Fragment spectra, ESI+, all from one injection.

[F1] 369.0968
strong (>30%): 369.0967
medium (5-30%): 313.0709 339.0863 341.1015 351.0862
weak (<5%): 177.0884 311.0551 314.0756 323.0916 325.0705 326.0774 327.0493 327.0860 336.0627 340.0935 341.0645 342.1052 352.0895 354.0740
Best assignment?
C20H17O7+; most likely C20H16O7 as [M+H]+. No structure assigned. Class: Anthracenes. Elutes at 5.8 min.
Structure candidates for C20H16O7 [M+H]+, most likely first: COc1cc(O)c2c(c1)C(=O)c1cc(OC)c3c(c1C2=O)OC1OCCC31 0.07; 6,8-O-Dimethylversicolorin B, COc1cc(OC)c2c(c1)C(=O)c1cc3c(c(O)c1C2=O)C1CCOC1O3 0.04; Aversin, COc1cc(O)c2c(c1)C(=O)c1cc3c(c(OC)c1C2=O)C1CCOC1O3 0.03; none of these 0.86
Annotated peaks: 311.0551 C17H11O6+ loss of C3H6O; 313.0709 C17H13O6+ loss of C3H4O; 323.0916 C19H15O5+ loss of CH2O2; 325.0705 C18H13O6+ loss of C2H4O; 339.0863 C19H15O6+ loss of CH2O; 340.0935 C19H16O6+•; 341.1015 C19H17O6+ loss of CO; 351.0862 C20H15O6+ loss of H2O; 369.0967 precursor

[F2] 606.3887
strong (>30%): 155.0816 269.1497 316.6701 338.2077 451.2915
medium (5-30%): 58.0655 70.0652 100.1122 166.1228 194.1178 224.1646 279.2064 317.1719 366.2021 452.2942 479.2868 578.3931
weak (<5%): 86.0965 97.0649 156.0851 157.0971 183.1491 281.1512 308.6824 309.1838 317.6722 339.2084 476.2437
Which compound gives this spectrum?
C31H52N5O7+; most likely C31H51N5O7 as [M+H]+. No structure assigned. Class: Peptidomimetics. Elutes at 5.5 min.
Annotated peaks: 58.0655 C3H8N+; 70.0652 C4H8N+; 100.1122 C6H14N+; 155.0816 C7H11N2O2+; 157.0971 C7H13N2O2+; 166.1228 C10H16NO+; 183.1491 C10H19N2O+; 194.1178 C11H16NO2+; 224.1646 C13H22NO2+; 269.1497 C13H21N2O4+; 279.2064 C16H27N2O2+; 317.1719 C14H25N2O6+; 338.2077 C17H28N3O4+; 366.2021 C18H28N3O5+; 451.2915 C23H39N4O5+ loss of C8H13NO2; 479.2868 C24H39N4O6+ loss of C7H13NO; 578.3931 C30H52N5O6+ loss of CO

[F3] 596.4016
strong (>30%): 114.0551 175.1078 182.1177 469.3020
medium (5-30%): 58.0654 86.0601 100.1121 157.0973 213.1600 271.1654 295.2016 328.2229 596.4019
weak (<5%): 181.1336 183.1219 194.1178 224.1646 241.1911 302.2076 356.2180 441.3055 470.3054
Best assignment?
C30H54N5O7+; most likely C30H53N5O7 as [M+H]+. No structure assigned. Class: Peptidomimetics. Elutes at 5.9 min.
Annotated peaks: 58.0654 C3H8N+; 86.0601 C4H8NO+; 100.1121 C6H14N+; 114.0551 C5H8NO2+; 157.0973 C7H13N2O2+; 175.1078 C7H15N2O3+; 182.1177 C10H16NO2+; 194.1178 C11H16NO2+; 213.1600 C11H21N2O2+; 271.1654 C13H23N2O4+; 295.2016 C16H27N2O3+; 302.2076 C14H28N3O4+; 328.2229 C16H30N3O4+; 469.3020 C23H41N4O6+ loss of C7H13NO; 596.4019 precursor

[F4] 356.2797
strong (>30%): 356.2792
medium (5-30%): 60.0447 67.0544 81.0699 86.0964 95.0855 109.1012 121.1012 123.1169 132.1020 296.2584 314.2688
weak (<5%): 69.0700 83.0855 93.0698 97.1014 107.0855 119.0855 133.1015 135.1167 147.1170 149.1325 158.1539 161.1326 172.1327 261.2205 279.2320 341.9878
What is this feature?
Ion formula C20H38NO4+; adduct and structure open. Elutes at 5.5 min.
Annotated peaks: 60.0447 C2H6NO+; 67.0544 C5H7+; 69.0700 C5H9+; 81.0699 C6H9+; 83.0855 C6H11+; 86.0964 C5H12N+; 93.0698 C7H9+; 95.0855 C7H11+; 97.1014 C7H13+; 107.0855 C8H11+; 109.1012 C8H13+; 119.0855 C9H11+; 121.1012 C9H13+; 123.1169 C9H15+; 132.1020 C6H14NO2+; 133.1015 C10H13+; 135.1167 C10H15+; 147.1170 C11H15+; 149.1325 C11H17+; 158.1539 C9H20NO+ loss of C11H18O3; 161.1326 C12H17+ loss of C8H21NO4; 172.1327 C9H18NO2+ loss of C11H20O2; 261.2205 C18H29O+ loss of C2H9NO3; 279.2320 C18H31O2+ loss of C2H7NO2; 296.2584 C18H34NO2+ loss of C2H4O2; 314.2688 C18H36NO3+ loss of C2H2O; 356.2792 precursor

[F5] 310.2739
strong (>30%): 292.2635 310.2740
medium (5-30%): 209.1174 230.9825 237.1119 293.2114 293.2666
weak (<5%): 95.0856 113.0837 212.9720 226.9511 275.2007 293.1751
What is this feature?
Ion formula C19H36NO2+; adduct and structure open. Elutes at 5.5 min.
Annotated peaks: 292.2635 C19H34NO+ loss of H2O; 310.2740 precursor

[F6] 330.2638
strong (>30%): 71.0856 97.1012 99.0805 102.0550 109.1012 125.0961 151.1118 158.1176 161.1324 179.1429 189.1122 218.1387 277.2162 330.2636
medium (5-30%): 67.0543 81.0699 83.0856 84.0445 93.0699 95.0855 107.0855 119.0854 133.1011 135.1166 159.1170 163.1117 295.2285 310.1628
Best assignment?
Ion formula C18H36NO4+; adduct and structure open. Elutes at 5.5 min.
Annotated peaks: 67.0543 C5H7+; 71.0856 C5H11+; 81.0699 C6H9+; 83.0856 C6H11+; 93.0699 C7H9+; 95.0855 C7H11+; 97.1012 C7H13+; 99.0805 C6H11O+; 107.0855 C8H11+; 109.1012 C8H13+; 119.0854 C9H11+; 125.0961 C8H13O+; 133.1011 C10H13+ loss of C8H23NO4; 135.1166 C10H15+ loss of C8H21NO4; 151.1118 C10H15O+ loss of C8H21NO3; 158.1176 C8H16NO2+ loss of C10H20O2; 159.1170 C12H15+ loss of C6H21NO4; 161.1324 C12H17+ loss of C6H19NO4; 163.1117 C11H15O+ loss of C7H21NO3; 179.1429 C12H19O+ loss of C6H17NO3; 189.1122 C9H17O4+ loss of C9H19N; 218.1387 C10H20NO4+ loss of C8H16; 277.2162 C18H29O2+ loss of 2 H2O + NH3; 330.2636 precursor

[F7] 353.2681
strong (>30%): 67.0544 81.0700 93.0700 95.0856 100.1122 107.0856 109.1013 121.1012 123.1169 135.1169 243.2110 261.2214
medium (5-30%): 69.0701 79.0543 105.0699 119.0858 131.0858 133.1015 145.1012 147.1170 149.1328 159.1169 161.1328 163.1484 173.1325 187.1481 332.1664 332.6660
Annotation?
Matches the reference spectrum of MG 18:3: C21H36O4, ion [M+H]+. Compound class: monoacylglycerol. Elutes at 5.9 min.
Annotated peaks: 67.0544 C5H7+; 69.0701 C5H9+; 79.0543 C6H7+; 81.0700 C6H9+; 93.0700 C7H9+; 95.0856 C7H11+; 105.0699 C8H9+; 107.0856 C8H11+; 109.1013 C8H13+; 119.0858 C9H11+; 121.1012 C9H13+; 123.1169 C9H15+; 131.0858 C10H11+; 133.1015 C10H13+; 135.1169 C10H15+; 145.1012 C11H13+; 147.1170 C11H15+; 149.1328 C11H17+; 159.1169 C12H15+ loss of C9H22O4; 161.1328 C12H17+ loss of C9H20O4; 163.1484 C12H19+ loss of C9H18O4; 173.1325 C13H17+ loss of C8H20O4; 187.1481 C14H19+ loss of C7H18O4; 243.2110 C18H27+ loss of C3H10O4; 261.2214 C18H29O+ loss of C3H8O3

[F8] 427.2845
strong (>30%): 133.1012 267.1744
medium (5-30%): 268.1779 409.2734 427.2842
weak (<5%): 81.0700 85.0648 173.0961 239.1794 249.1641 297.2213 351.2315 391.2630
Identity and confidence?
Ion formula C27H39O4+; adduct and structure open. Class: Steroids and steroid derivatives. Elutes at 5.7 min.
Annotated peaks: 133.1012 C10H13+; 173.0961 C12H13O+; 267.1744 C19H23O+ loss of C8H16O3; 409.2734 C27H37O3+ loss of H2O; 427.2842 precursor

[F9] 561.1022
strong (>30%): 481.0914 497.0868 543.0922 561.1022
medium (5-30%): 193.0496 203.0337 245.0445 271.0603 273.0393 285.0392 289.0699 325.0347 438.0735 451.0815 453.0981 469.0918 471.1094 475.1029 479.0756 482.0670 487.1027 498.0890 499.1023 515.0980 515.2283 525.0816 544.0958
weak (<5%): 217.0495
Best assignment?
C29H21O12+; most likely C29H20O12 as [M+H]+. No structure assigned. Elutes at 5.6 min.
Structure candidates for C29H20O12 [M+H]+, most likely first: Alternarlactone B, COc1cc(O)c2c(c1)C1=CC(=O)C3(O)Oc4c(O)cc5oc(=O)c6c(O)cc(OC)cc6c5c4C3C1(C)OC2=O 0.13; Verrulactone E, COc1cc(O)c2c(c1)C1=CC(=O)C3(O)c4c(OC)cc(O)c5c(=O)oc6cc(O)c(O)c(c6c45)C3C1(C)OC2=O 0.10; none of these 0.77
Annotated peaks: 193.0496 C10H9O4+; 203.0337 C11H7O4+; 217.0495 C12H9O4+; 245.0445 C13H9O5+; 271.0603 C15H11O5+; 273.0393 C14H9O6+; 285.0392 C15H9O6+; 289.0699 C15H13O6+; 325.0347 C17H9O7+; 451.0815 C27H15O7+ loss of C2H6O5; 453.0981 C27H17O7+ loss of C2H4O5; 469.0918 C27H17O8+ loss of C2H4O4; 471.1094 C27H19O8+ loss of C2H2O4; 475.1029 C26H19O9+ loss of C3H2O3; 479.0756 C28H15O8+ loss of CH6O4; 481.0914 C28H17O8+ loss of CH4O4; 487.1027 C27H19O9+ loss of C2H2O3; 497.0868 C28H17O9+ loss of CH2O2 + H2O; 499.1023 C28H19O9+ loss of CH2O3; 515.0980 C28H19O10+ loss of CH2O2; 525.0816 C29H17O10+ loss of 2 H2O; 543.0922 C29H19O11+ loss of H2O; 561.1022 precursor

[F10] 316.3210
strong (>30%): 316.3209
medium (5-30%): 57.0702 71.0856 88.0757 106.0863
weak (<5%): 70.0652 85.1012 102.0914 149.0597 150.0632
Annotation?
Ion formula C19H42NO2+; adduct and structure open. Elutes at 6.0 min.
Annotated peaks: 57.0702 C4H9+; 71.0856 C5H11+; 85.1012 C6H13+; 316.3209 precursor

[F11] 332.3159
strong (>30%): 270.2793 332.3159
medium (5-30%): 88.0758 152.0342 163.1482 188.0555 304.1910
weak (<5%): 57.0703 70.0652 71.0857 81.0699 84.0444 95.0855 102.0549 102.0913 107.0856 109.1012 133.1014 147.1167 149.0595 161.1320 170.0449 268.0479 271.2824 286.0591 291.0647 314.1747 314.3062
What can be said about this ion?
Ion formula C19H42NO3+; adduct and structure open. Elutes at 5.6 min.
Annotated peaks: 57.0703 C4H9+; 81.0699 C6H9+; 95.0855 C7H11+; 107.0856 C8H11+; 109.1012 C8H13+; 133.1014 C10H13+ loss of C9H29NO3; 147.1167 C11H15+ loss of C8H27NO3; 161.1320 C12H17+ loss of C7H25NO3; 163.1482 C12H19+ loss of C7H23NO3; 270.2793 C17H36NO+ loss of C2H6O2; 314.3062 C19H40NO2+ loss of H2O; 332.3159 precursor

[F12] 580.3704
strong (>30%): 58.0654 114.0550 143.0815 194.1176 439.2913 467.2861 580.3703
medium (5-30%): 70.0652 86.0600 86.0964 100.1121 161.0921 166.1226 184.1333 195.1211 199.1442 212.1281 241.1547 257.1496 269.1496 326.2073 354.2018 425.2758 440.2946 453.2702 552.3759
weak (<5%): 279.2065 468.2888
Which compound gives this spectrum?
Ion formula C29H50N5O7+; adduct and structure open. Class: Peptidomimetics. Elutes at 5.4 min.
Annotated peaks: 58.0654 C3H8N+; 70.0652 C4H8N+; 86.0600 C4H8NO+; 86.0964 C5H12N+; 100.1121 C6H14N+; 114.0550 C5H8NO2+; 143.0815 C6H11N2O2+; 161.0921 C6H13N2O3+; 166.1226 C10H16NO+; 184.1333 C10H18NO2+; 194.1176 C11H16NO2+; 199.1442 C10H19N2O2+; 212.1281 C11H18NO3+; 241.1547 C12H21N2O3+; 257.1496 C12H21N2O4+; 269.1496 C13H21N2O4+; 279.2065 C16H27N2O2+; 326.2073 C16H28N3O4+; 354.2018 C17H28N3O5+; 425.2758 C21H37N4O5+ loss of C8H13NO2; 439.2913 C22H39N4O5+ loss of C7H11NO2; 453.2702 C22H37N4O6+ loss of C7H13NO; 467.2861 C23H39N4O6+ loss of C6H11NO; 552.3759 C28H50N5O6+ loss of CO; 580.3703 precursor

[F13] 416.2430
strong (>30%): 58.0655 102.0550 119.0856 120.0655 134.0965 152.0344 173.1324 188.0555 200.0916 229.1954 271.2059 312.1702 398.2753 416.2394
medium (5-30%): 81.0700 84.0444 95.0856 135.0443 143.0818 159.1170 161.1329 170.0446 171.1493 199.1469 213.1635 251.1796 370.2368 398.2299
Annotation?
C24H34NO5+; most likely C24H33NO5 as [M+H]+. No structure assigned. Elutes at 5.4 min.
Annotated peaks: 58.0655 C3H8N+; 81.0700 C6H9+; 84.0444 C4H6NO+; 95.0856 C7H11+; 102.0550 C4H8NO2+; 119.0856 C9H11+; 120.0655 C4H10NO3+; 134.0965 C9H12N+; 135.0443 C8H7O2+; 152.0344 C7H6NO3+; 159.1170 C12H15+; 161.1329 C12H17+; 170.0446 C7H8NO4+; 173.1324 C13H17+; 188.0555 C7H10NO5+; 200.0916 C9H14NO4+; 213.1635 C16H21+; 229.1954 C17H25+ loss of C7H9NO5; 251.1796 C19H23+ loss of C5H11NO5; 271.2059 C19H27O+ loss of C5H7NO4; 370.2368 C23H32NO3+ loss of CH2O2; 416.2394 precursor

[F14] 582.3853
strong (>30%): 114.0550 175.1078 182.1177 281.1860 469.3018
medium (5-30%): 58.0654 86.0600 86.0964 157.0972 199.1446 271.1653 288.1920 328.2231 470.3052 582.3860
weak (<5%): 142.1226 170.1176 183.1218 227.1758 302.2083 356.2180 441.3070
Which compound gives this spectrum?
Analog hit: Destruxin B1 | CCC(C)C1NC(=O)C2CCCCN2C(=O)C(CC(C)C)OC(=O)CCNC(=O)C(C)N(C)C(=O)C(C(C)C)N(C)C1=O | [M+H]+ | delta -26.0157 | -C2H2. 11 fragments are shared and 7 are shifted. So [M+H]+ of C29H51N5O7. Likely change: C2H2 fewer. Treat the relationship as a lead only. Elutes at 5.6 min.
Annotated peaks: 58.0654 C3H8N+; 86.0600 C4H8NO+; 86.0964 C5H12N+; 114.0550 C5H8NO2+; 157.0972 C7H13N2O2+; 175.1078 C7H15N2O3+; 182.1177 C10H16NO2+; 199.1446 C10H19N2O2+; 271.1653 C13H23N2O4+; 288.1920 C13H26N3O4+; 328.2231 C16H30N3O4+; 441.3070 C22H41N4O5+ loss of C7H11NO2; 469.3018 C23H41N4O6+ loss of C6H11NO; 582.3860 precursor

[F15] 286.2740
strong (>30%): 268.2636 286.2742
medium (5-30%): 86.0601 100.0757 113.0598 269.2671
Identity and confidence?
C17H36NO2+; most likely C17H35NO2 as [M+H]+. No structure assigned. Elutes at 5.7 min.
Annotated peaks: 86.0601 C4H8NO+; 100.0757 C5H10NO+ loss of C12H26O; 113.0598 C6H9O2+ loss of C11H27N; 268.2636 C17H34NO+ loss of H2O; 286.2742 precursor

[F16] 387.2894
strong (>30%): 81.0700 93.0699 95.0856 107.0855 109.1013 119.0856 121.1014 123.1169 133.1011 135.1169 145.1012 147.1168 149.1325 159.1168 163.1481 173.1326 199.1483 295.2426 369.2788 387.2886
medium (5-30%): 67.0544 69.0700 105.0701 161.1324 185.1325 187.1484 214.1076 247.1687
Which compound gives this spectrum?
Level 3: related to the [M+H-H2O]+ ion of alphitolic acid, C=C(C)C1CCC2(C(=O)O)CCC3(C)C(CCC4C5(C)CC(O)C(O)C(C)(C)C5CCC43C)C12, with -C5H8 (-68.0626 Da). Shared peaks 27, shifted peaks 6. That gives C25H39O3+. The link is tentative. Elutes at 5.4 min.
Annotated peaks: 67.0544 C5H7+; 69.0700 C5H9+; 81.0700 C6H9+; 93.0699 C7H9+; 95.0856 C7H11+; 105.0701 C8H9+; 107.0855 C8H11+; 109.1013 C8H13+; 119.0856 C9H11+; 121.1014 C9H13+; 123.1169 C9H15+; 133.1011 C10H13+; 135.1169 C10H15+; 145.1012 C11H13+; 147.1168 C11H15+; 149.1325 C11H17+; 159.1168 C12H15+; 161.1324 C12H17+; 163.1481 C12H19+; 173.1326 C13H17+; 185.1325 C14H17+; 187.1484 C14H19+; 199.1483 C15H19+ loss of C10H20O3; 369.2788 C25H37O2+ loss of H2O; 387.2886 precursor

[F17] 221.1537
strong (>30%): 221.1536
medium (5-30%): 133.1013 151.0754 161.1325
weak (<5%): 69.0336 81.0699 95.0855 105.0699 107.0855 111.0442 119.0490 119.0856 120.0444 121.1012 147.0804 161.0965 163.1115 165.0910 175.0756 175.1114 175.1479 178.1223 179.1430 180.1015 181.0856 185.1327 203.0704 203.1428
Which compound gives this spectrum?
Ion formula C14H21O2+; adduct and structure open. Elutes at 5.6 min.
Annotated peaks: 69.0336 C4H5O+ loss of C10H16O; 81.0699 C6H9+ loss of C8H12O2; 95.0855 C7H11+ loss of C7H10O2; 105.0699 C8H9+ loss of C6H12O2; 107.0855 C8H11+ loss of C6H10O2; 111.0442 C6H7O2+ loss of C8H14; 119.0490 C8H7O+ loss of C6H14O; 119.0856 C9H11+ loss of C5H10O2; 121.1012 C9H13+ loss of C5H8O2; 133.1013 C10H13+ loss of C4H8O2; 147.0804 C10H11O+ loss of C4H10O; 151.0754 C9H11O2+ loss of C5H10; 161.0965 C11H13O+ loss of C3H8O; 161.1325 C12H17+ loss of C2H4O2; 163.1115 C11H15O+ loss of C3H6O; 165.0910 C10H13O2+ loss of C4H8; 175.1114 C12H15O+ loss of C2H6O; 175.1479 C13H19+ loss of CH2O2; 179.1430 C12H19O+ loss of C2H2O; 185.1327 C14H17+ loss of 2 H2O; 203.1428 C14H19O+ loss of H2O; 221.1536 precursor

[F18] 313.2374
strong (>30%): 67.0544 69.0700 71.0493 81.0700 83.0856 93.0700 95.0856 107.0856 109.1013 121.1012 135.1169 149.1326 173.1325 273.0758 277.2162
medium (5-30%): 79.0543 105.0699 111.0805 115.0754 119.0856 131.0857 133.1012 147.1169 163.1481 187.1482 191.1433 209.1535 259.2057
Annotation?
Level 3: related to FA 18:2;O, with +O (+15.9949 Da). (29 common, 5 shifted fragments) So [M+H]+ of C18H32O4. The formula is firmer than the structure. Elutes at 5.5 min.
Annotated peaks: 67.0544 C5H7+; 69.0700 C5H9+; 71.0493 C4H7O+; 79.0543 C6H7+; 81.0700 C6H9+; 83.0856 C6H11+; 93.0700 C7H9+; 95.0856 C7H11+; 105.0699 C8H9+; 107.0856 C8H11+; 109.1013 C8H13+; 111.0805 C7H11O+; 115.0754 C6H11O2+ loss of C12H22O2; 119.0856 C9H11+ loss of C9H22O4; 121.1012 C9H13+ loss of C9H20O4; 131.0857 C10H11+ loss of C8H22O4; 133.1012 C10H13+ loss of C8H20O4; 135.1169 C10H15+ loss of C8H18O4; 147.1169 C11H15+ loss of C7H18O4; 149.1326 C11H17+ loss of C7H16O4; 163.1481 C12H19+ loss of C6H14O4; 259.2057 C18H27O+ loss of 3 H2O; 277.2162 C18H29O2+ loss of 2 H2O

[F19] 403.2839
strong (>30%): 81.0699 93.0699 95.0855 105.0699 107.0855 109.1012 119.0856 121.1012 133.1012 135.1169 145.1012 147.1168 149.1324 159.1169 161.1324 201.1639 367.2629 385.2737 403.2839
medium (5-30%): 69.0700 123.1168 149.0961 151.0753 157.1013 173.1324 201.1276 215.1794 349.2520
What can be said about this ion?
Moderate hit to terpestacin, OC1CCC(C)=CCCC(C)=CCC2(C)C(=O)C(O)=C(C(C)CO)C2CC=C1C; C25H38O4 as [M+H]+. The formula is firmer than the structure. Ambiguous: CC1=CCC2(C)C(=O)C(=O)C(=C(C)CO)C2CCC(C)C(O)CCC(C)=CCC1 fits too. Compound class: Organooxygen compounds. Elutes at 5.6 min.
Annotated peaks: 95.0855 C7H11+; 105.0699 C8H9+; 107.0855 C8H11+; 109.1012 C8H13+; 119.0856 C9H11+; 121.1012 C9H13+; 133.1012 C10H13+; 135.1169 C10H15+; 145.1012 C11H13+; 147.1168 C11H15+; 149.0961 C10H13O+; 149.1324 C11H17+; 151.0753 C9H11O2+; 157.1013 C12H13+; 159.1169 C12H15+; 161.1324 C12H17+; 173.1324 C13H17+; 201.1276 C14H17O+; 201.1639 C15H21+; 215.1794 C16H23+ loss of C9H16O4; 349.2520 C25H33O+ loss of 3 H2O; 367.2629 C25H35O2+ loss of 2 H2O; 385.2737 C25H37O3+ loss of H2O; 403.2839 precursor

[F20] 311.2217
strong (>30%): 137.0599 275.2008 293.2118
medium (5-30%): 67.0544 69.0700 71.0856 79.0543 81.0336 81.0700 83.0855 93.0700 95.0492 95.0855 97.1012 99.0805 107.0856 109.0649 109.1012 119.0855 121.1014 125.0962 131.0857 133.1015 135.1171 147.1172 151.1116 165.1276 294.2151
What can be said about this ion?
Ion formula C18H31O4+; adduct and structure open. Elutes at 5.9 min.
Annotated peaks: 67.0544 C5H7+; 69.0700 C5H9+; 71.0856 C5H11+; 79.0543 C6H7+; 81.0336 C5H5O+; 81.0700 C6H9+; 83.0855 C6H11+; 93.0700 C7H9+; 95.0492 C6H7O+; 95.0855 C7H11+; 97.1012 C7H13+; 99.0805 C6H11O+; 107.0856 C8H11+; 109.0649 C7H9O+; 109.1012 C8H13+; 119.0855 C9H11+ loss of C9H20O4; 121.1014 C9H13+ loss of C9H18O4; 125.0962 C8H13O+ loss of C10H18O3; 131.0857 C10H11+ loss of C8H20O4; 133.1015 C10H13+ loss of C8H18O4; 135.1171 C10H15+ loss of C8H16O4; 137.0599 C8H9O2+ loss of C10H22O2; 147.1172 C11H15+ loss of C7H16O4; 151.1116 C10H15O+ loss of C8H16O3; 165.1276 C11H17O+ loss of C7H14O3; 275.2008 C18H27O2+ loss of 2 H2O; 293.2118 C18H29O3+ loss of H2O

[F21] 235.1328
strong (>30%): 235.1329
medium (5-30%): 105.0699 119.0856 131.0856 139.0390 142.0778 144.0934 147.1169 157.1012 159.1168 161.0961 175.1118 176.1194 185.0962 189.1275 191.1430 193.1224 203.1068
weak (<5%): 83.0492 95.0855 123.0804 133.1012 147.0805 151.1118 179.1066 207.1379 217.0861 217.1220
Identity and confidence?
Ion formula C14H19O3+; adduct and structure open. Class: Pyrans. Elutes at 5.8 min.
Annotated peaks: 83.0492 C5H7O+ loss of C9H12O2; 95.0855 C7H11+ loss of C7H8O3; 105.0699 C8H9+ loss of C6H10O3; 119.0856 C9H11+ loss of C5H8O3; 123.0804 C8H11O+ loss of C6H8O2; 131.0856 C10H11+ loss of C4H8O3; 133.1012 C10H13+ loss of C4H6O3; 139.0390 C7H7O3+ loss of C7H12; 142.0778 C11H10+•; 144.0934 C11H12+•; 147.0805 C10H11O+ loss of C4H8O2; 147.1169 C11H15+ loss of C3H4O3; 151.1118 C10H15O+ loss of C4H4O2; 157.1012 C12H13+ loss of C2H6O3; 159.1168 C12H15+ loss of C2H4O3; 161.0961 C11H13O+ loss of C3H6O2; 175.1118 C12H15O+ loss of C2H4O2; 176.1194 C12H16O+•; 179.1066 C11H15O2+ loss of C3H4O; 185.0962 C13H13O+ loss of CH6O2; 189.1275 C13H17O+ loss of CH2O2; 191.1430 C13H19O+ loss of CO2; 193.1224 C12H17O2+ loss of C2H2O; 203.1068 C13H15O2+ loss of CH4O; 207.1379 C13H19O2+ loss of CO; 217.1220 C14H17O2+ loss of H2O; 235.1329 precursor

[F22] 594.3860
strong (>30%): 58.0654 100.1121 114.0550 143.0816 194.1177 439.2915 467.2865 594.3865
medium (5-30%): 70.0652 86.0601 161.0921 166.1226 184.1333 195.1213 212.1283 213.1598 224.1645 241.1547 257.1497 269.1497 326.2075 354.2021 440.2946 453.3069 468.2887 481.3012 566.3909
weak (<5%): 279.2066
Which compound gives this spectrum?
Ion formula C30H52N5O7+; adduct and structure open. Class: Peptidomimetics. Elutes at 5.8 min.
Annotated peaks: 58.0654 C3H8N+; 70.0652 C4H8N+; 86.0601 C4H8NO+; 100.1121 C6H14N+; 114.0550 C5H8NO2+; 143.0816 C6H11N2O2+; 161.0921 C6H13N2O3+; 166.1226 C10H16NO+; 184.1333 C10H18NO2+; 194.1177 C11H16NO2+; 212.1283 C11H18NO3+; 213.1598 C11H21N2O2+; 224.1645 C13H22NO2+; 241.1547 C12H21N2O3+; 257.1497 C12H21N2O4+; 269.1497 C13H21N2O4+; 279.2066 C16H27N2O2+; 326.2075 C16H28N3O4+; 354.2021 C17H28N3O5+; 439.2915 C22H39N4O5+ loss of C8H13NO2; 453.3069 C23H41N4O5+ loss of C7H11NO2; 467.2865 C23H39N4O6+ loss of C7H13NO; 481.3012 C24H41N4O6+ loss of C6H11NO; 566.3909 C29H52N5O6+ loss of CO; 594.3865 precursor

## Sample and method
Mass spectrometer: Q Exactive
Sample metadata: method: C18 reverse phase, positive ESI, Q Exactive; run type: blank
Study: Chemical and Genetic Fungal Diversity
